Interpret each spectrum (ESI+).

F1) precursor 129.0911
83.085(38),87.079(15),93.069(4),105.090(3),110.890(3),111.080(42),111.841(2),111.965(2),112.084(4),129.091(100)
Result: Composition C7H13O2+; not identified further. Eluted at 2.6 min.
Peak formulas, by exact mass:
- 129.091 precursor
- 111.080 C7H11O+
- 93.069 C7H9+
- 87.079 C5H11O+
- 83.085 C6H11+
Structure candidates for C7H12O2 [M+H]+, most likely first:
- 5-propyloxolan-2-one, CCCC1CCC(=O)O1 0.13
- something else 0.87

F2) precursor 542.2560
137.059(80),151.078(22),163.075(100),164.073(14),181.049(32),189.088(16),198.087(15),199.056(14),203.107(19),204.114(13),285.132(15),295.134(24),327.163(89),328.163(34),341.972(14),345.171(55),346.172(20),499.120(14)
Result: Composition C26H40NO11+; not identified further. Eluted at 3.1 min.
Peak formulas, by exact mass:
- 345.171 C20H25O5+
- 327.163 C13H27O9+
- 295.134 C19H19O3+
- 285.132 C14H21O6+
- 203.107 C13H15O2+
- 181.049 C9H9O4+
- 163.075 C10H11O2+
- 137.059 C8H9O2+

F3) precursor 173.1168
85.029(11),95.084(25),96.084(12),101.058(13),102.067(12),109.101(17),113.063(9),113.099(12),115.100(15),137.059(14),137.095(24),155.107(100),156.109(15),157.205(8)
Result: Ion C9H17O3+, likely [M+H]+ of C9H16O3; structure open. Eluted at 3.9 min.
Peak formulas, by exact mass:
- 155.107 C9H15O2+
- 137.095 C9H13O+
- 109.101 C8H13+
- 95.084 C7H11+
- 85.029 C4H5O2+
Structure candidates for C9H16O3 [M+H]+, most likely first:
- 4-oxononanoic acid, CCCCCC(=O)CCC(=O)O 0.19
- 6-(2-hydroxybutyl)oxan-2-one, CCC(O)CC1CCCC(=O)O1 0.06
- something else 0.75

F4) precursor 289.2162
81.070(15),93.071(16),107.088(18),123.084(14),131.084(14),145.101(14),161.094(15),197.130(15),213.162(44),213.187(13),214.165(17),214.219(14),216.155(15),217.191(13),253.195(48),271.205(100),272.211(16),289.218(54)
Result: Composition C19H29O2+; not identified further. Likely class: Steroids and steroid derivatives. Eluted at 5.1 min.
Peak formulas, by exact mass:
- 289.218 precursor
- 271.205 C19H27O+
- 253.195 C19H25+
- 213.162 C16H21+
- 145.101 C11H13+
- 131.084 C10H11+
- 93.071 C7H9+
- 81.070 C6H9+
Structure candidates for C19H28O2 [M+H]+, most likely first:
- CC12CCC3C(CCC45OC4CCCC35C)C1CCC2=O 0.06
- androstanedione, CC12CCC3C(CCC4CC(=O)CCC43C)C1CCC2=O 0.06
- CC12CC3CCC4CC(=O)CCC4(C)C3CC1CCC2=O 0.03
- something else 0.85

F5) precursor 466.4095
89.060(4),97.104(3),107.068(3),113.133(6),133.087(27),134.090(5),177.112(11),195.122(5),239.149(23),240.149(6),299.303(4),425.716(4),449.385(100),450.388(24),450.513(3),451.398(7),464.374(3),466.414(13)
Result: Composition C25H56NO6+; not identified further. Likely class: Organooxygen compounds. Eluted at 7.9 min.
Peak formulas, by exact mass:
- 466.414 precursor
- 449.385 C25H53O6+
- 239.149 C10H23O6+
- 195.122 C8H19O5+
- 113.133 C8H17+

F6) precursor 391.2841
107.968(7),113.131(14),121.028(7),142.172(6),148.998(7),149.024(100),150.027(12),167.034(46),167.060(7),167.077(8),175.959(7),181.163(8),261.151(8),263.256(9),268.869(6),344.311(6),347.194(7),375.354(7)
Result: Ion C24H39O4+, likely [M+H]+ of C24H38O4; structure open. Likely class: Benzene and substituted derivatives. Eluted at 8.7 min.
Peak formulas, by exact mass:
- 167.034 C8H7O4+
- 149.024 C8H5O3+
- 121.028 C7H5O2+
- 113.131 C8H17+

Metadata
Organism: Homo sapiens
MS platform: maXis
Run details: method: C18 positive ESI, maXis Q-TOF; clinical group: healthy; treatment: personal products resumed; time: week 8; material: skin swab, Armpit
Dataset: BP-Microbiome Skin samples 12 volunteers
